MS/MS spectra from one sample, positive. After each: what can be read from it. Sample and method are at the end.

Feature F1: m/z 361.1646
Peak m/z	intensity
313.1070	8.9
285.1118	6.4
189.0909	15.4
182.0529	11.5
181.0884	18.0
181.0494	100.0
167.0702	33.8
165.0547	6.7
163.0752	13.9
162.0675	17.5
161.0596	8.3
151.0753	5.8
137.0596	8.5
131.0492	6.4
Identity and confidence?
The ion is C20H25O6+. Elutes at 2.6 min.
Annotated peaks: 313.1070 = C18H17O5+ loss of C2H8O | 285.1118 = C17H17O4+ loss of C3H8O2 | 189.0909 = C12H13O2+ | 181.0494 = C9H9O4+ | 167.0702 = C9H11O3+ | 165.0547 = C9H9O3+ | 163.0752 = C10H11O2+ | 162.0675 = C10H10O2+• | 161.0596 = C10H9O2+ | 151.0753 = C9H11O2+ | 137.0596 = C8H9O2+ | 131.0492 = C9H7O+

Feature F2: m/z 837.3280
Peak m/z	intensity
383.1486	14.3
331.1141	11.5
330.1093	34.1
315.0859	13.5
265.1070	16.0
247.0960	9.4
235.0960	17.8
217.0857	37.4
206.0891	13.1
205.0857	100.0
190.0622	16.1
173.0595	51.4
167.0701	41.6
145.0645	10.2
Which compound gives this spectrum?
The ion is C44H53O16+. Elutes at 2.7 min.
Annotated peaks: 383.1486 = C22H23O6+ | 330.1093 = C18H18O6+• | 315.0859 = C17H15O6+ | 265.1070 = C14H17O5+ | 247.0960 = C14H15O4+ | 235.0960 = C13H15O4+ | 217.0857 = C13H13O3+ | 205.0857 = C12H13O3+ | 190.0622 = C11H10O3+• | 173.0595 = C11H9O2+ | 167.0701 = C9H11O3+ | 145.0645 = C10H9O+
Possible structures for C22H26O8 [2M+H]+ (probability): syringaresinol, COc1cc(C2OCC3C(c4cc(OC)c(O)c(OC)c4)OCC23)cc(OC)c1O, p=0.30 | other, p=0.70

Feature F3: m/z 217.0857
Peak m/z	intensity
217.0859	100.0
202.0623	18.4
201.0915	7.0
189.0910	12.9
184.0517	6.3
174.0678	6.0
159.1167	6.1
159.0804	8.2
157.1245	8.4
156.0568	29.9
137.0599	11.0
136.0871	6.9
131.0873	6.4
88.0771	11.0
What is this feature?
The ion is C13H13O3+. Elutes at 2.7 min.
Annotated peaks: 217.0859 = precursor | 202.0623 = C12H10O3+• | 189.0910 = C12H13O2+ loss of CO | 184.0517 = C12H8O2+• | 174.0678 = C11H10O2+• | 159.0804 = C11H11O+ loss of C2H2O2 | 156.0568 = C11H8O+• | 137.0599 = C8H9O2+ loss of C5H4O

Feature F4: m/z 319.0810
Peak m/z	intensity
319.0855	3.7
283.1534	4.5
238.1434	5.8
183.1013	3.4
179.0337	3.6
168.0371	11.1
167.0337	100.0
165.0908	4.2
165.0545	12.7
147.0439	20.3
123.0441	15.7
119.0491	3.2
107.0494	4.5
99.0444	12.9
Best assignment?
Likely formula C16H14O7 ([M+H]+, ion C16H15O7+). Elutes at 2.8 min.
Annotated peaks: 167.0337 = C8H7O4+ | 165.0545 = C9H9O3+ | 147.0439 = C9H7O2+ | 123.0441 = C7H7O2+ | 107.0494 = C7H7O+ | 99.0444 = C5H7O2+
Possible structures for C16H14O7 [M+H]+ (probability): O=Cc1c(O)cc(O)c2c1OC(c1ccc(O)c(O)c1)C(O)C2, p=0.09 | O=Cc1c(O)cc2c(c1O)CC(O)C(c1ccc(O)c(O)c1)O2, p=0.08 | other, p=0.83

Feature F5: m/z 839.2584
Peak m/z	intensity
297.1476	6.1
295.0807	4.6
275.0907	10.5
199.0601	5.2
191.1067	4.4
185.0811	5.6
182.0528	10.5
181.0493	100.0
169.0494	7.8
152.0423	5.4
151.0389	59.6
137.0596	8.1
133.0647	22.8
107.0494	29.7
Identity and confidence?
The ion is C38H47O21+. Elutes at 2.9 min.
Annotated peaks: 297.1476 = C19H21O3+ | 295.0807 = C14H15O7+ | 275.0907 = C15H15O5+ | 199.0601 = C9H11O5+ | 191.1067 = C12H15O2+ | 185.0811 = C9H13O4+ | 181.0493 = C9H9O4+ | 169.0494 = C8H9O4+ | 151.0389 = C8H7O3+ | 137.0596 = C8H9O2+ | 133.0647 = C9H9O+ | 107.0494 = C7H7O+

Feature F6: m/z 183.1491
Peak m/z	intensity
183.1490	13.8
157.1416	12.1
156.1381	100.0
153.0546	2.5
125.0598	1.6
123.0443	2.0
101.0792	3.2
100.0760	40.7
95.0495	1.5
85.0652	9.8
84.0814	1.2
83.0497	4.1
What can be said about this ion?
The ion is C10H19N2O+. Elutes at 2.9 min.
Annotated peaks: 183.1490 = precursor | 156.1381 = C9H18NO+ loss of HCN | 100.0760 = C5H10NO+ loss of C5H9N | 85.0652 = C5H9O+ loss of C5H10N2 | 83.0497 = C5H7O+

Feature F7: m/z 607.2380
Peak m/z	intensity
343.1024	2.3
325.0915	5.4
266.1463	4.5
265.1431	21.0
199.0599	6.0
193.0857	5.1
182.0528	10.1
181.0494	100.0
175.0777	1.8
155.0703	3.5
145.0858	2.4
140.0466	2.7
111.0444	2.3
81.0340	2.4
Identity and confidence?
The ion is C30H39O13+. Elutes at 3.0 min.
Annotated peaks: 325.0915 = C15H17O8+ | 265.1431 = C15H21O4+ | 199.0599 = C9H11O5+ | 193.0857 = C11H13O3+ | 181.0494 = C9H9O4+

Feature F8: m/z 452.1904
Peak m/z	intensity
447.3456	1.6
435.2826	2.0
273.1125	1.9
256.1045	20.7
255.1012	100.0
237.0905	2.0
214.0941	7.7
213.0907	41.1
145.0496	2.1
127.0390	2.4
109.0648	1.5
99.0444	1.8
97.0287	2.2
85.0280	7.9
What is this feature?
Ion formula probably C22H30NO9+. Another ion of the same compound would help confirm this. Elutes at 3.0 min.
Annotated peaks: 255.1012 = C16H15O3+ | 213.0907 = C14H13O2+ | 85.0280 = C4H5O2+

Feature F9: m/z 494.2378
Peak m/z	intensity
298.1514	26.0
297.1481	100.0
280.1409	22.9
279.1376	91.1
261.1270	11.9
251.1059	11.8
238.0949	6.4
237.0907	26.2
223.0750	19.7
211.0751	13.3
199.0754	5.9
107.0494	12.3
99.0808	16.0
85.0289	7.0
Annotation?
Likely formula C25H32O9 ([M+NH4]+, ion C25H36NO9+). Elutes at 3.0 min.
Annotated peaks: 297.1481 = C19H21O3+ | 261.1270 = C19H17O+ | 251.1059 = C17H15O2+ | 237.0907 = C16H13O2+ | 223.0750 = C15H11O2+ | 211.0751 = C14H11O2+ | 199.0754 = C13H11O2+ | 107.0494 = C7H7O+ | 99.0808 = C6H11O+ | 85.0289 = C4H5O2+

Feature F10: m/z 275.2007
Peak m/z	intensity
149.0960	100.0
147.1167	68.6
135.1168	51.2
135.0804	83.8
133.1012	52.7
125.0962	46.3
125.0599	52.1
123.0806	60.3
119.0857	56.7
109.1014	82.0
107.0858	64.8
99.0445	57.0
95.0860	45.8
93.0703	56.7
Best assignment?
Unassigned. Elutes at 3.0 min.

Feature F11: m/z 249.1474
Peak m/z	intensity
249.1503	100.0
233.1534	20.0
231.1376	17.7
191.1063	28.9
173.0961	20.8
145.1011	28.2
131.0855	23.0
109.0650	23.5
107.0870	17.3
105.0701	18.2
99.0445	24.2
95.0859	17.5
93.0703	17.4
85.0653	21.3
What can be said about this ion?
No annotation. Elutes at 3.0 min.

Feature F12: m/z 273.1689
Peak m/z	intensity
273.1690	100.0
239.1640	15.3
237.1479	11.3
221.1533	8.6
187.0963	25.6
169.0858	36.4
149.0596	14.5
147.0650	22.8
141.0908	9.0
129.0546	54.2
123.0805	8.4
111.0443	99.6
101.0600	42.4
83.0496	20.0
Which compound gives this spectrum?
The ion is C14H25O5+. Elutes at 3.1 min.
Annotated peaks: 273.1690 = precursor | 237.1479 = C14H21O3+ loss of 2 H2O | 187.0963 = C9H15O4+ loss of C5H10O | 169.0858 = C9H13O3+ | 149.0596 = C9H9O2+ | 147.0650 = C6H11O4+ | 141.0908 = C8H13O2+ | 129.0546 = C6H9O3+ | 111.0443 = C6H7O2+ | 101.0600 = C5H9O2+ | 83.0496 = C5H7O+

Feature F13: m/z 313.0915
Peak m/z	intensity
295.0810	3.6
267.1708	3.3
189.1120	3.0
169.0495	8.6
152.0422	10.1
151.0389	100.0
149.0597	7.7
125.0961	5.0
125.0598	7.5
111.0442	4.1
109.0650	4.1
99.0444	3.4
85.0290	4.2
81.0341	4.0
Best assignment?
The ion is C14H17O8+. Elutes at 3.2 min.
Annotated peaks: 169.0495 = C8H9O4+ | 151.0389 = C8H7O3+ | 149.0597 = C9H9O2+ | 125.0598 = C7H9O2+ | 111.0442 = C6H7O2+ | 109.0650 = C7H9O+ | 85.0290 = C4H5O2+ | 81.0341 = C5H5O+

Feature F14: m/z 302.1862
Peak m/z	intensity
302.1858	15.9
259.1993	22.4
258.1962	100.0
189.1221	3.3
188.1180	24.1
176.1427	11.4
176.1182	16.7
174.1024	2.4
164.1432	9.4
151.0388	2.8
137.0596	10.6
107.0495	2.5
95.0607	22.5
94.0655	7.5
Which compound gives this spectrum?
Formula only (level 4): C17H23N3O2, [M+H]+. Elutes at 3.3 min.
Annotated peaks: 302.1858 = precursor | 258.1962 = C16H24N3+ loss of CO2 | 188.1180 = C11H14N3+ | 176.1427 = C12H18N+ | 176.1182 = C10H14N3+ | 164.1432 = C11H18N+ | 137.0596 = C8H9O2+ | 95.0607 = C5H7N2+ | 94.0655 = C6H8N+

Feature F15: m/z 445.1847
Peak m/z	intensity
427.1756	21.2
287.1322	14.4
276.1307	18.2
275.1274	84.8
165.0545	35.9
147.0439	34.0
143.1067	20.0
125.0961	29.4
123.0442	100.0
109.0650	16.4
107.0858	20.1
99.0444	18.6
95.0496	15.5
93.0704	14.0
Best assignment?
The ion is best explained as C24H29O8+. Elutes at 3.4 min.
Annotated peaks: 427.1756 = C24H27O7+ loss of H2O | 275.1274 = C16H19O4+ | 165.0545 = C9H9O3+ | 147.0439 = C9H7O2+ | 143.1067 = C8H15O2+ | 123.0442 = C7H7O2+ | 109.0650 = C7H9O+ | 107.0858 = C8H11+ | 99.0444 = C5H7O2+ | 95.0496 = C6H7O+ | 93.0704 = C7H9+

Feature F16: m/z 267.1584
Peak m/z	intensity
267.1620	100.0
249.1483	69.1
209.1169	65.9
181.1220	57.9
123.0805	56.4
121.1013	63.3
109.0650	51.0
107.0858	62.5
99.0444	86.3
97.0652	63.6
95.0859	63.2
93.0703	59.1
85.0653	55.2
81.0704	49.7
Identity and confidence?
Unassigned. Elutes at 3.5 min.

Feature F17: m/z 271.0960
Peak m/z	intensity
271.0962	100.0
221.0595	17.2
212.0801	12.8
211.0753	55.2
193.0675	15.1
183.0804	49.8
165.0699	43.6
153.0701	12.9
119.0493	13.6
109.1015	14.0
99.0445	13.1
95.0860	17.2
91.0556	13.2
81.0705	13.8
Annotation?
Likely formula C16H14O4 ([M+H]+, ion C16H15O4+). Elutes at 3.5 min.
Annotated peaks: 271.0962 = precursor | 221.0595 = C15H9O2+ loss of CH6O2 | 211.0753 = C14H11O2+ loss of C2H4O2 | 183.0804 = C13H11O+ loss of C3H4O3 | 165.0699 = C13H9+ | 153.0701 = C12H9+ | 119.0493 = C8H7O+ | 99.0445 = C5H7O2+ | 81.0705 = C6H9+
Possible structures for C16H14O4 [M+H]+ (probability): COc1cc(C=Cc2ccc(O)c(C=O)c2)ccc1O, p=0.12 | COc1cc(C=Cc2ccc(O)cc2)cc(C=O)c1O (in silico), p=0.05 | other, p=0.83

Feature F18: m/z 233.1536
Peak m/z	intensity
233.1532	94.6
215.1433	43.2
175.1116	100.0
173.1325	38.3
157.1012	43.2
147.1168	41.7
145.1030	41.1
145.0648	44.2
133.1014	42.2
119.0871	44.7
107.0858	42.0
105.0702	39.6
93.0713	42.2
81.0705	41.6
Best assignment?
The ion is C15H21O2+. Elutes at 3.6 min.
Annotated peaks: 233.1532 = precursor | 215.1433 = C15H19O+ loss of H2O | 175.1116 = C12H15O+ loss of C3H6O | 173.1325 = C13H17+ loss of C2H4O2 | 157.1012 = C12H13+ loss of C3H8O2 | 147.1168 = C11H15+ loss of C4H6O2 | 145.0648 = C10H9O+ loss of C5H12O | 107.0858 = C8H11+ | 105.0702 = C8H9+ | 81.0705 = C6H9+

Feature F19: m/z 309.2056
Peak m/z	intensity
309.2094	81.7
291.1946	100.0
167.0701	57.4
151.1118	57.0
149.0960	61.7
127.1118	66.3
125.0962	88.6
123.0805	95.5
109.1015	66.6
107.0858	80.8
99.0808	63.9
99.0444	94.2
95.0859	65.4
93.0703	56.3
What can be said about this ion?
Unknown. Elutes at 3.8 min.

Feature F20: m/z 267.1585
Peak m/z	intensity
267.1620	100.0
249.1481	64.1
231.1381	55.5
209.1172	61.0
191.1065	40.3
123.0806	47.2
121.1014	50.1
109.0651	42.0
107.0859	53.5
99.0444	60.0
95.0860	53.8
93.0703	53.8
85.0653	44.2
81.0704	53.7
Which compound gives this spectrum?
No annotation. Elutes at 3.9 min.

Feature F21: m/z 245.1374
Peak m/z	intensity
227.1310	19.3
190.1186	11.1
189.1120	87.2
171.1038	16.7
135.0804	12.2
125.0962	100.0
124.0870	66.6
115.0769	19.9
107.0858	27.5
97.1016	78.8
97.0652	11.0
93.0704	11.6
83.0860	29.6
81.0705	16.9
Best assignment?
Unknown. Elutes at 4.1 min.

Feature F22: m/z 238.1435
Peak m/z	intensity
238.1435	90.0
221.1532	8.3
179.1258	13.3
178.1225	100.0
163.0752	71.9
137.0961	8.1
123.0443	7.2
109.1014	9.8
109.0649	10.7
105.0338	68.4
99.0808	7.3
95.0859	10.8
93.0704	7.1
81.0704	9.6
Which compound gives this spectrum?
The ion is C13H20NO3+. Elutes at 4.2 min.
Annotated peaks: 238.1435 = precursor | 178.1225 = C11H16NO+ loss of C2H4O2 | 163.0752 = C10H11O2+ loss of C3H9NO | 137.0961 = C9H13O+ | 123.0443 = C7H7O2+ | 109.1014 = C8H13+ | 109.0649 = C7H9O+ | 105.0338 = C7H5O+ | 99.0808 = C6H11O+ | 95.0859 = C7H11+ | 93.0704 = C7H9+ | 81.0704 = C6H9+

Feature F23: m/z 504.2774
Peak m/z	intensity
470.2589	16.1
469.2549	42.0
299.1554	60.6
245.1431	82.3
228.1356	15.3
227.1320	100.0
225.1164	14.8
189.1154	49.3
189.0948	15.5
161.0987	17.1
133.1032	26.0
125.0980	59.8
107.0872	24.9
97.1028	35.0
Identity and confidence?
Unassigned. Elutes at 4.2 min.

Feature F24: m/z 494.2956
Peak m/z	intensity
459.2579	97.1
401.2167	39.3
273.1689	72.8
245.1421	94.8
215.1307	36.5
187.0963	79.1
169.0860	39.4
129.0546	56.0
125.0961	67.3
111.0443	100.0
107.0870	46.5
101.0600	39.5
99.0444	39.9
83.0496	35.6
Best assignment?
The ion is C23H44NO10+. Elutes at 4.2 min.
Annotated peaks: 459.2579 = C23H39O9+ loss of H2O + NH3 | 401.2167 = C20H33O8+ loss of C3H11NO2 | 273.1689 = C14H25O5+ | 245.1421 = C15H19NO2+• | 215.1307 = C14H17NO+• | 187.0963 = C9H15O4+ | 169.0860 = C9H13O3+ | 129.0546 = C6H9O3+ | 111.0443 = C6H7O2+ | 101.0600 = C5H9O2+ | 99.0444 = C5H7O2+ | 83.0496 = C5H7O+

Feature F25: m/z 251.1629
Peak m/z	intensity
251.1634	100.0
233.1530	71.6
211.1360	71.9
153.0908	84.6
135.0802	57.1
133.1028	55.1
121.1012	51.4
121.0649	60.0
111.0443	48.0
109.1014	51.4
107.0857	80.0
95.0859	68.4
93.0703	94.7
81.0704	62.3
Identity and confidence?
Likely formula C15H22O3 ([M+H]+, ion C15H23O3+). Elutes at 4.2 min.
Annotated peaks: 251.1634 = precursor | 233.1530 = C15H21O2+ loss of H2O | 121.0649 = C8H9O+ | 111.0443 = C6H7O2+ | 109.1014 = C8H13+ | 107.0857 = C8H11+ | 95.0859 = C7H11+ | 93.0703 = C7H9+ | 81.0704 = C6H9+

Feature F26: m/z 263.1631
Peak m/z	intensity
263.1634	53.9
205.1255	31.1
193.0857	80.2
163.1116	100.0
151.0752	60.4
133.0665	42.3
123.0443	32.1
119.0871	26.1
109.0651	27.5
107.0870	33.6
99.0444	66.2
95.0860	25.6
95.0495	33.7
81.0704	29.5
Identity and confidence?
Likely formula C16H22O3 ([M+H]+, ion C16H23O3+). Elutes at 4.3 min.
Annotated peaks: 263.1634 = precursor | 193.0857 = C11H13O3+ loss of C5H10 | 163.1116 = C11H15O+ | 151.0752 = C9H11O2+ | 123.0443 = C7H7O2+ | 109.0651 = C7H9O+ | 99.0444 = C5H7O2+ | 95.0860 = C7H11+ | 95.0495 = C6H7O+ | 81.0704 = C6H9+

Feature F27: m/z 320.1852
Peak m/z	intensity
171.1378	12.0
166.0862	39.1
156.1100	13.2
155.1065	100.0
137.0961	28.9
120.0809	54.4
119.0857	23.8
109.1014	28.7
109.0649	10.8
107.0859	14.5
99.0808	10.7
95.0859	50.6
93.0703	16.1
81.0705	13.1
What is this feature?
The ion is C18H26NO4+. Elutes at 4.3 min.
Annotated peaks: 171.1378 = C10H19O2+ | 166.0862 = C9H12NO2+ | 155.1065 = C9H15O2+ | 137.0961 = C9H13O+ | 120.0809 = C8H10N+ | 119.0857 = C9H11+ | 109.1014 = C8H13+ | 109.0649 = C7H9O+ | 107.0859 = C8H11+ | 99.0808 = C6H11O+ | 95.0859 = C7H11+ | 93.0703 = C7H9+ | 81.0705 = C6H9+

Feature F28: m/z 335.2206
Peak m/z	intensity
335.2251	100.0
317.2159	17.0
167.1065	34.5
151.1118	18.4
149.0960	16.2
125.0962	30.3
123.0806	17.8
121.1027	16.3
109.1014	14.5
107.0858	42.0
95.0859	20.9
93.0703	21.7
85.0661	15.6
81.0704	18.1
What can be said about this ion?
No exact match. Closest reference: FA 18:3;O2 ([M+H-H2O]+ 293.2111), shifted by +42.0106 (+C2H2O). That gives C20H31O4+. Treat the relationship as a lead only. Elutes at 4.4 min.
Annotated peaks: 335.2251 = precursor | 167.1065 = C10H15O2+ | 151.1118 = C10H15O+ | 109.1014 = C8H13+ | 107.0858 = C8H11+ | 95.0859 = C7H11+ | 93.0703 = C7H9+ | 81.0704 = C6H9+

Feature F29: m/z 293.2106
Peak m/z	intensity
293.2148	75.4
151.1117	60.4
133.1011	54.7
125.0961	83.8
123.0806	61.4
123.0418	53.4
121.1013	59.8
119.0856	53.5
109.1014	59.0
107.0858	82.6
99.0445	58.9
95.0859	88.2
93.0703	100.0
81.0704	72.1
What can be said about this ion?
Unknown. Elutes at 4.5 min.

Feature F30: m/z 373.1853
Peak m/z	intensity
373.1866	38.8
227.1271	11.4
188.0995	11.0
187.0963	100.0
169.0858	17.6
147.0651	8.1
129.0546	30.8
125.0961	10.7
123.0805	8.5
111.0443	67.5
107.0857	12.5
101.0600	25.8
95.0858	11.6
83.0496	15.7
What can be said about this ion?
The ion is C18H29O8+. Elutes at 4.5 min.
Annotated peaks: 373.1866 = precursor | 227.1271 = C12H19O4+ | 187.0963 = C9H15O4+ | 169.0858 = C9H13O3+ | 147.0651 = C6H11O4+ | 129.0546 = C6H9O3+ | 111.0443 = C6H7O2+ | 107.0857 = C8H11+ | 101.0600 = C5H9O2+ | 95.0858 = C7H11+ | 83.0496 = C5H7O+

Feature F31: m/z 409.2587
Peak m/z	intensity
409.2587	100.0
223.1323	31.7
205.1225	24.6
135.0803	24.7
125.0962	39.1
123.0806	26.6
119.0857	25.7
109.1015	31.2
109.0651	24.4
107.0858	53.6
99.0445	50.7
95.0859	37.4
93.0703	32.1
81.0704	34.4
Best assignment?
Ion C23H37O6+; neutral C23H36O6, RDBE 6; structure open. Elutes at 4.7 min.
Annotated peaks: 409.2587 = precursor | 223.1323 = C13H19O3+ | 205.1225 = C13H17O2+ | 119.0857 = C9H11+ | 109.1015 = C8H13+ | 109.0651 = C7H9O+ | 107.0858 = C8H11+ | 99.0445 = C5H7O2+ | 95.0859 = C7H11+ | 93.0703 = C7H9+ | 81.0704 = C6H9+

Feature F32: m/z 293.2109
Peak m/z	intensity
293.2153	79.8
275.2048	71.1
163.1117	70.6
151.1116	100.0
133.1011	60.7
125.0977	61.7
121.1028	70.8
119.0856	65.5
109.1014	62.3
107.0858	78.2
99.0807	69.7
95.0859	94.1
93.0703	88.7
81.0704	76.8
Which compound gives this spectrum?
No annotation. Elutes at 4.7 min.

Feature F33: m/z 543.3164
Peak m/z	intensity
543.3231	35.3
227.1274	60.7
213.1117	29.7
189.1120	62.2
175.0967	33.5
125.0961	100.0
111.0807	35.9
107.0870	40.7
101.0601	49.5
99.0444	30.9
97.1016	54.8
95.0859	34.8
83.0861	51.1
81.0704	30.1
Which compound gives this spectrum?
Ion formula probably C28H47O10+. Elutes at 4.7 min.
Annotated peaks: 543.3231 = precursor | 227.1274 = C12H19O4+ | 213.1117 = C11H17O4+ | 189.1120 = C9H17O4+ | 175.0967 = C8H15O4+ | 111.0807 = C7H11O+ | 101.0601 = C5H9O2+ | 99.0444 = C5H7O2+ | 97.1016 = C7H13+ | 95.0859 = C7H11+ | 83.0861 = C6H11+ | 81.0704 = C6H9+

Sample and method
Listed for the study as a whole: Homo sapiens, environmental samples
Acquired on: Orbitrap (Q-Exactive)
Study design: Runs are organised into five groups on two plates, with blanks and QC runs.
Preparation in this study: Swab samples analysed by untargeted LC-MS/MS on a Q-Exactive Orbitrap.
Material: swab
